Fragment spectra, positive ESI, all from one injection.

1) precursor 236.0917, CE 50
79.0543 : 21 (C6H7+),
91.0543 : 8 (C7H7+),
103.0540 : 82 (C8H7+),
105.0701 : 18 (C8H9+),
107.0493 : 19 (C7H7O+),
110.0712 : 18,
111.0751 : 13,
120.0810 : 19 (C8H10N+),
121.0646 : 34 (C8H9O+),
130.0837 : 6,
131.0494 : 20 (C9H7O+),
134.0959 : 9 (C9H12N+),
144.0807 : 100 (C10H10N+),
190.0871 : 6,
190.1568 : 8
ID: Likely formula C12H13NO4 ([M+H]+, ion C12H14NO4+). Likely class: Carboxylic acids and derivatives. RT = 286 s.
Ranked candidates for C12H13NO4 [M+H]+: 0.09 CC(=NC(Cc1ccccc1)C(=O)O)C(=O)O (in silico); 0.04 2-(2-carboxyethylideneamino)-3-phenylpropanoic acid, O=C(O)CC=NC(Cc1ccccc1)C(=O)O; 0.03 2-(2-oxopropanoylamino)-3-phenylpropanoic acid, CC(=O)C(=O)NC(Cc1ccccc1)C(=O)O; 0.84 none of these

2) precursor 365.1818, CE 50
69.0698 : 15 (C5H9+),
70.0651 : 6 (C4H8N+),
83.0603 : 6 (C4H7N2+),
86.0962 : 16 (C5H12N+),
95.0603 : 42 (C5H7N2+),
96.0447 : 8 (C5H6NO+),
97.0282 : 23 (C5H5O2+),
99.0438 : 5 (C5H7O2+),
110.0711 : 100 (C5H8N3+),
114.0544 : 10 (C5H8NO2+),
120.0808 : 8 (C8H10N+),
136.1117 : 6 (C9H14N+),
156.0766 : 26 (C6H10N3O2+),
162.1027 : 8 (C9H12N3+),
164.1068 : 21 (C10H14NO+),
182.1175 : 19 (C10H16NO2+),
190.0976 : 23 (C10H12N3O+),
227.1398 : 7 (C11H19N2O3+)
ID: Ion formula probably C17H25N4O5+. RT = 443 s

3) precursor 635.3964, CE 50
70.0649 : 24 (C4H8N+),
71.0680 : 4,
72.0806 : 69 (C4H10N+),
86.0962 : 33 (C5H12N+),
87.0553 : 14 (C3H7N2O+),
114.0916 : 10 (C6H12NO+),
132.1020 : 3,
159.1126 : 100 (C7H15N2O2+),
173.1281 : 41 (C8H17N2O2+),
183.1481 : 5 (C10H19N2O+),
187.1075 : 33 (C8H15N2O3+),
201.1231 : 10 (C9H17N2O3+),
210.7971 : 4,
219.8068 : 3,
321.9310 : 3,
472.0129 : 4
ID: Likely formula C14H27N3O5 ([2M+H]+, ion C28H55N6O10+). Another ion of the same compound would help confirm this. RT = 321 s

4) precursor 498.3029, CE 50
55.0543 : 2,
60.0555 : 7,
69.0698 : 11 (C5H9+),
70.0650 : 32 (C4H8N+),
72.0807 : 33 (C4H10N+),
84.0443 : 10 (C4H6NO+),
86.0963 : 100 (C5H12N+),
112.0869 : 5 (C5H10N3+),
115.0866 : 5 (C5H11N2O+),
116.0705 : 10 (C5H10NO2+),
130.0971 : 3 (C5H12N3O+),
138.0907 : 3,
156.1130 : 8 (C7H14N3O+),
158.0924 : 10 (C6H12N3O2+),
175.1189 : 24 (C6H15N4O2+),
183.1127 : 12 (C9H15N2O2+),
271.1768 : 12 (C12H23N4O3+),
498.3029 : 45 (precursor)
ID: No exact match. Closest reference: Pyroglutamylisoleucylarginine, CCC(C)C(NC(=O)C1CCC(=O)N1)C(=O)NC(CCCN=C(N)N)C(=O)O ([M+H]+ 399.2350), shifted by +99.0684 (+C5H9NO). Ion C22H40N7O6+, neutral C22H39N7O6. The scaffold is a hypothesis. RT = 365 s

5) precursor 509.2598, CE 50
55.0540 : 6 (C4H7+),
70.0651 : 11 (C4H8N+),
72.0807 : 93 (C4H10N+),
91.0544 : 7 (C7H7+),
119.0492 : 8 (C8H7O+),
136.0755 : 100 (C8H10NO+),
148.0603 : 14 (C5H10NO4+),
235.1444 : 35 (C13H19N2O2+),
247.1294 : 9 (C10H19N2O5+),
263.1384 : 14 (C14H19N2O3+),
282.2624 : 3,
289.2595 : 3,
395.4644 : 4
ID: Likely formula C24H36N4O8 ([M+H]+, ion C24H37N4O8+). RT = 425 s.
Ranked candidates for C24H36N4O8 [M+H]+: 0.08 CC(C)C(NC(=O)C(N)Cc1ccc(O)cc1)C(=O)NC(C(=O)NC(CCC(=O)O)C(=O)O)C(C)C (in silico); 0.04 CC(C)C(N)C(=O)NC(Cc1ccc(O)cc1)C(=O)NC(C(=O)NC(CCC(=O)O)C(=O)O)C(C)C (in silico); 0.88 none of these

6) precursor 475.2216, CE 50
62.0582 : 4,
70.0650 : 100 (C4H8N+),
72.0806 : 19 (C4H10N+),
86.0965 : 7 (C5H12N+),
199.1076 : 15 (C9H15N2O3+),
227.1020 : 18 (C10H15N2O4+),
262.2783 : 4
ID: Likely formula C20H34N4O7S ([M+H]+, ion C20H35N4O7S+). Likely class: Polypeptides. RT = 403 s.
Ranked candidates for C20H34N4O7S [M+H]+: 0.21 CSCCC(NC(=O)C(NC(=O)C(CCC(=O)O)NC(=O)C1CCCN1)C(C)C)C(=O)O (in silico); 0.79 none of these

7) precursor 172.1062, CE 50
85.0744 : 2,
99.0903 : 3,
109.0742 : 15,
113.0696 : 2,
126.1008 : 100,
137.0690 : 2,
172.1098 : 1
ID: Unassigned. RT = 294 s

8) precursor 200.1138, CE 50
55.0542 : 4 (C4H7+),
60.0555 : 11,
70.0650 : 46 (C4H8N+),
72.0808 : 8 (C4H10N+),
73.0842 : 6,
84.0807 : 5 (C5H10N+),
98.0599 : 33 (C5H8NO+),
99.0188 : 42 (C3H3N2O2+),
99.0554 : 5 (C4H7N2O+),
112.0869 : 5 (C5H10N3+),
113.0706 : 7 (C5H9N2O+),
115.0866 : 4 (C5H11N2O+),
140.0816 : 3,
141.0658 : 100 (C6H9N2O2+),
158.0925 : 7 (C6H12N3O2+),
182.0927 : 4,
183.0876 : 23 (C7H11N4O2+),
200.1147 : 35 (precursor)
ID: Likely formula C7H13N5O2 ([M+H]+, ion C7H14N5O2+). RT = 408 s.
Ranked candidates for C7H13N5O2 [M+H]+: 0.19 2-[3-(2,5-dioxoimidazolidin-4-yl)propyl]guanidine, NC(N)=NCCCC1NC(=O)NC1=O; 0.07 2-[(1S)-1-(2,5-dioxoimidazolidin-4-yl)propyl]guanidine, CCC(N=C(N)N)C1NC(=O)NC1=O; 0.74 none of these

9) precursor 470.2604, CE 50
70.0650 : 100 (C4H8N+),
86.0963 : 4,
127.0869 : 8 (C6H11N2O+),
155.0816 : 5 (C7H11N2O2+),
169.1342 : 11 (C9H17N2O+),
202.0970 : 3,
217.1185 : 7 (C9H17N2O4+),
256.1284 : 5 (C11H18N3O4+),
274.1413 : 4
ID: Likely formula C21H35N5O7 ([M+H]+, ion C21H36N5O7+). Likely class: Polypeptides. RT = 430 s.
Ranked candidates for C21H35N5O7 [M+H]+: 0.13 CC(C)C(NC(=O)C1CCCN1)C(=O)NCC(=O)N1CCCC1C(=O)NC(C(=O)O)C(C)O (in silico); 0.87 none of these

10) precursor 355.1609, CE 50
70.0650 : 100 (C4H8N+),
84.0443 : 7 (C4H6NO+),
113.8971 : 3,
141.0659 : 3,
161.9868 : 3,
174.2260 : 2,
177.0787 : 3,
177.9879 : 3,
182.7916 : 3,
187.1071 : 15 (C8H15N2O3+),
342.3336 : 3
ID: Likely formula C15H22N4O6 ([M+H]+, ion C15H23N4O6+). Likely class: Polypeptides. RT = 362 s.
Ranked candidates for C15H22N4O6 [M+H]+: 0.21 CC(NC(=O)C1CCCN1C(=O)CNC(=O)C1CCC(=O)N1)C(=O)O (in silico); 0.79 none of these

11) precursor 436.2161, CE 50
70.0650 : 2,
72.0806 : 2,
98.0215 : 2,
165.0999 : 2,
195.0744 : 3,
222.1207 : 2,
250.1159 : 2,
266.1109 : 4,
268.1266 : 29 (C10H19N3NaO4+),
294.1412 : 2,
330.1428 : 2,
346.1869 : 1,
347.1697 : 2,
364.1968 : 2,
365.1794 : 100 (C15H26N4NaO5+),
390.2109 : 1,
401.1803 : 3,
436.2166 : 87 (precursor)
ID: Likely formula C18H31N5O6 ([M+Na]+, ion C18H31N5NaO6+). RT = 438 s.
Ranked candidates for C18H31N5O6 [M+Na]+: 0.43 CC(N)C(=O)NC(C(=O)NCC(=O)N1CCCC1C(=O)NC(C)C(=O)O)C(C)C; 0.57 none of these

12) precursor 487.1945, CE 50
60.0555 : 64,
70.0652 : 100 (C4H8N+),
80.8676 : 36,
95.1203 : 41
ID: Likely formula C22H32N4O6 ([M+K]+, ion C22H32KN4O6+). Likely class: Polypeptides. Another ion of the same compound would help confirm this. RT = 377 s

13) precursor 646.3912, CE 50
70.0064 : 16,
70.0650 : 100 (C4H8N+),
72.0810 : 19 (C4H10N+),
127.0866 : 53 (C6H11N2O+),
155.0814 : 45 (C7H11N2O2+),
242.9751 : 18,
276.1729 : 29,
309.7072 : 16
ID: The ion is C32H52N7O7+. RT = 310 s

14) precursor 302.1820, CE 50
55.0543 : 13 (C4H7+),
60.0557 : 14,
70.0650 : 100 (C4H8N+),
71.0493 : 8 (C4H7O+),
72.0807 : 56 (C4H10N+),
84.0807 : 8 (C5H10N+),
86.0600 : 23 (C4H8NO+),
98.0968 : 10 (C6H12N+),
100.0758 : 24 (C5H10NO+),
112.0869 : 12 (C5H10N3+),
114.1023 : 6 (C5H12N3+),
115.0868 : 7 (C5H11N2O+),
116.0704 : 33 (C5H10NO2+),
130.0978 : 7 (C5H12N3O+),
158.0922 : 28 (C6H12N3O2+),
159.1137 : 6,
175.1190 : 17 (C6H15N4O2+),
302.1795 : 19 (precursor)
ID: Likely formula C12H23N5O4 ([M+H]+, ion C12H24N5O4+). Likely class: Carboxylic acids and derivatives. RT = 428 s

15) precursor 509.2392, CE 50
61.8861 : 87,
70.0652 : 100 (C4H8N+),
87.0675 : 73,
92.9866 : 82,
114.0302 : 72 (C3H4N3O2+),
159.9989 : 79 (C3H2N3O5+)
ID: The ion is C27H33N4O6+. Another ion of the same compound would help confirm this. RT = 291 s

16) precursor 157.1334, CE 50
41.0385 : 1,
43.0542 : 1,
44.0494 : 68 (C2H6N+),
69.0697 : 5 (C5H9+),
70.0651 : 1,
72.0810 : 3,
86.0963 : 100 (C5H12N+),
111.0918 : 3
ID: Likely formula C8H16N2O ([M+H]+, ion C8H17N2O+). RT = 370 s.
Ranked candidates for C8H16N2O [M+H]+: 0.06 2-amino-N-cyclopentylpropanamide, CC(N)C(=O)NC1CCCC1; 0.04 2-amino-1-piperidin-1-ylpropan-1-one, CC(N)C(=O)N1CCCCC1; 0.90 none of these

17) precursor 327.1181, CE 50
69.0333 : 16 (C4H5O+),
69.0695 : 10 (C5H9+),
70.0650 : 100 (C4H8N+),
72.0807 : 10 (C4H10N+),
97.0286 : 62 (C5H5O2+),
104.9421 : 9,
113.0230 : 13 (C5H5O3+),
114.0552 : 19 (C5H8NO2+),
114.1122 : 9,
120.0812 : 14 (C8H10N+),
162.0236 : 9,
166.0861 : 68 (C9H12NO2+),
168.1015 : 15 (C9H14NO2+),
182.1179 : 13 (C10H16NO2+),
210.0754 : 89 (C10H12NO4+),
276.9934 : 11
ID: Ion formula probably C14H19N2O7+. RT = 386 s

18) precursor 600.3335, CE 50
68.0496 : 14 (C4H6N+),
70.0651 : 13 (C4H8N+),
71.8964 : 8,
72.0806 : 58 (C4H10N+),
86.0600 : 100 (C4H8NO+),
86.0963 : 59 (C5H12N+),
129.1021 : 14 (C6H13N2O+),
130.1315 : 7,
143.0813 : 55 (C6H11N2O2+),
171.0765 : 86 (C7H11N2O3+),
242.1490 : 9 (C11H20N3O3+),
255.7993 : 9,
270.1452 : 32,
300.9397 : 8,
359.1934 : 24 (C17H29NO7+•)
ID: Likely formula C26H45N7O9 ([M+H]+, ion C26H46N7O9+). RT = 404 s

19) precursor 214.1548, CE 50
56.0494 : 4 (C3H6N+),
70.0650 : 100 (C4H8N+),
71.0628 : 4,
71.0683 : 29,
72.0806 : 9 (C4H10N+),
84.0807 : 6 (C5H10N+),
85.0394 : 4,
86.0967 : 2,
100.0760 : 5 (C5H10NO+),
113.0339 : 3,
115.0863 : 11 (C5H11N2O+),
116.0702 : 9 (C5H10NO2+),
117.0737 : 4,
123.0923 : 2,
124.0954 : 3,
168.0804 : 3,
197.1285 : 10 (C10H17N2O2+),
214.1550 : 5 (precursor)
ID: The ion is C10H20N3O2+. RT = 393 s

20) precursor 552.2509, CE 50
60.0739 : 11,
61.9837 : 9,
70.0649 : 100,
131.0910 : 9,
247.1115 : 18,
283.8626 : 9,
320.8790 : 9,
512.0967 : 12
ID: Unassigned. RT = 361 s

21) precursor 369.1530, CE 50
66.0028 : 21,
67.9473 : 24,
70.0650 : 100 (C4H8N+),
70.0692 : 23,
84.0811 : 38 (C5H10N+),
110.0713 : 60 (C5H8N3+),
127.0863 : 49 (C6H11N2O+),
139.0865 : 45 (C7H11N2O+),
183.0760 : 24 (C8H11N2O3+),
323.1425 : 24
ID: Likely formula C14H26N4O5 ([M+K]+, ion C14H26KN4O5+). Another ion of the same compound would help confirm this. RT = 395 s

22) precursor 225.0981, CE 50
60.0443 : 12 (C2H6NO+),
81.0445 : 13 (C4H5N2+),
82.0524 : 54,
83.0604 : 11 (C4H7N2+),
86.0961 : 13,
95.0602 : 20 (C5H7N2+),
99.0553 : 13 (C4H7N2O+),
110.0712 : 100 (C5H8N3+),
112.0868 : 21 (C5H10N3+),
122.0712 : 30 (C6H8N3+),
134.0712 : 16 (C7H8N3+),
152.0817 : 17 (C7H10N3O+),
167.0926 : 22 (C7H11N4O+),
179.0927 : 65 (C8H11N4O+),
195.0873 : 21 (C8H11N4O2+),
197.1035 : 12 (C8H13N4O2+),
207.0873 : 40 (C9H11N4O2+),
225.0983 : 46 (precursor)
ID: The ion is C9H13N4O3+. Likely class: Carboxylic acids and derivatives. RT = 462 s

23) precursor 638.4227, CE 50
69.8775 : 11,
70.0650 : 100 (C4H8N+),
72.0808 : 24 (C4H10N+),
116.0707 : 19 (C5H10NO2+),
211.1450 : 10,
213.1234 : 63 (C10H17N2O3+),
228.1694 : 13,
555.3953 : 11,
563.2707 : 10
ID: Likely formula C31H55N7O7 ([M+H]+, ion C31H56N7O7+). Likely class: Polypeptides. RT = 320 s

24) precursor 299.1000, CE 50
84.0808 : 57 (C5H10N+),
85.9217 : 14,
126.9674 : 12,
140.1435 : 100 (C9H18N+)
ID: Likely formula C11H20N2O5 ([M+K]+, ion C11H20KN2O5+). Another ion of the same compound would help confirm this. RT = 447 s

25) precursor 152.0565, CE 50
56.0494 : 4 (C3H6N+),
63.0063 : 3,
109.0506 : 2 (C4H5N4+),
110.0349 : 25 (C4H4N3O+),
128.0451 : 4,
135.0300 : 38 (C5H3N4O+),
152.0566 : 100 (precursor)
ID: The ion is C5H6N5O+. Likely class: Imidazopyrimidines. RT = 289 s

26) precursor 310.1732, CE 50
70.0650 : 18 (C4H8N+),
93.9381 : 15,
135.0368 : 14,
189.2398 : 14,
197.0902 : 48 (C7H14N2NaO3+),
211.1051 : 92 (C8H16N2NaO3+),
220.8559 : 17,
310.1738 : 100 (precursor)
ID: The ion is C13H25N3NaO4+. RT = 296 s.
Ranked candidates for C13H25N3O4 [M+Na]+: 0.04 Gly-Val-Ile, CCC(C)C(NC(=O)C(NC(=O)CN)C(C)C)C(=O)O; 0.04 Gly-Ile-Val, CCC(C)C(NC(=O)CN)C(=O)NC(C(=O)O)C(C)C; 0.04 Ile-Gly-Val, CCC(C)C(N)C(=O)NCC(=O)NC(C(=O)O)C(C)C; 0.03 Val-Gly-Ile, CCC(C)C(NC(=O)CNC(=O)C(N)C(C)C)C(=O)O; 0.85 none of these

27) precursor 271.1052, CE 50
50.9529 : 36,
63.0744 : 38,
69.0697 : 44 (C5H9+),
70.0651 : 71 (C4H8N+),
112.1118 : 100 (C7H14N+)
ID: Likely formula C10H20N2O4 ([M+K]+, ion C10H20KN2O4+). Likely class: Carboxylic acids and derivatives. Another ion of the same compound would help confirm this. RT = 386 s

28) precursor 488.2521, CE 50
54.0345 : 5 (C3H4N+),
56.0496 : 17 (C3H6N+),
61.0105 : 8 (C2H5S+),
70.0650 : 100 (C4H8N+),
84.0446 : 6 (C4H6NO+),
84.0809 : 7 (C5H10N+),
86.0963 : 26 (C5H12N+),
104.0530 : 20 (C4H10NS+),
120.0808 : 10 (C8H10N+),
130.0508 : 10,
147.0761 : 16 (C5H11N2O3+),
183.1496 : 11 (C10H19N2O+),
201.1034 : 5,
201.9865 : 5,
303.2291 : 5,
342.1833 : 6 (C16H28N3O3S+)
ID: Likely formula C21H37N5O6S ([M+H]+, ion C21H38N5O6S+). Likely class: Polypeptides. RT = 395 s.
Ranked candidates for C21H37N5O6S [M+H]+: 0.06 CCC(C)C(NC(=O)C1CCCN1C(=O)C(N)CCSC)C(=O)NC(CCC(N)=O)C(=O)O (in silico); 0.04 CSCCC(N)C(=O)N1CCCC1C(=O)NC(CC(C)C)C(=O)NC(CCC(N)=O)C(=O)O (in silico); 0.90 none of these

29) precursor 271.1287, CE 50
70.0650 : 100 (C4H8N+),
72.9523 : 2,
82.0652 : 8 (C5H8N+),
84.0444 : 20 (C4H6NO+),
96.0806 : 16 (C6H10N+),
110.0596 : 4 (C6H8NO+),
111.0217 : 2,
112.1123 : 3,
126.1268 : 2,
128.0704 : 11 (C6H10NO2+),
156.0654 : 6 (C7H10NO3+),
174.0757 : 28 (C7H12NO4+),
271.1310 : 7 (precursor)
ID: Likely formula C12H18N2O5 ([M+H]+, ion C12H19N2O5+). RT = 418 s

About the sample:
Organism or sample type: Escherichia coli
Mass spectrometer: Thermo Orbitrap Exploris 240
Time: 0 h
Strain: clinical isolate
Dose: 4x MIC
Material: culture supernatant
Project: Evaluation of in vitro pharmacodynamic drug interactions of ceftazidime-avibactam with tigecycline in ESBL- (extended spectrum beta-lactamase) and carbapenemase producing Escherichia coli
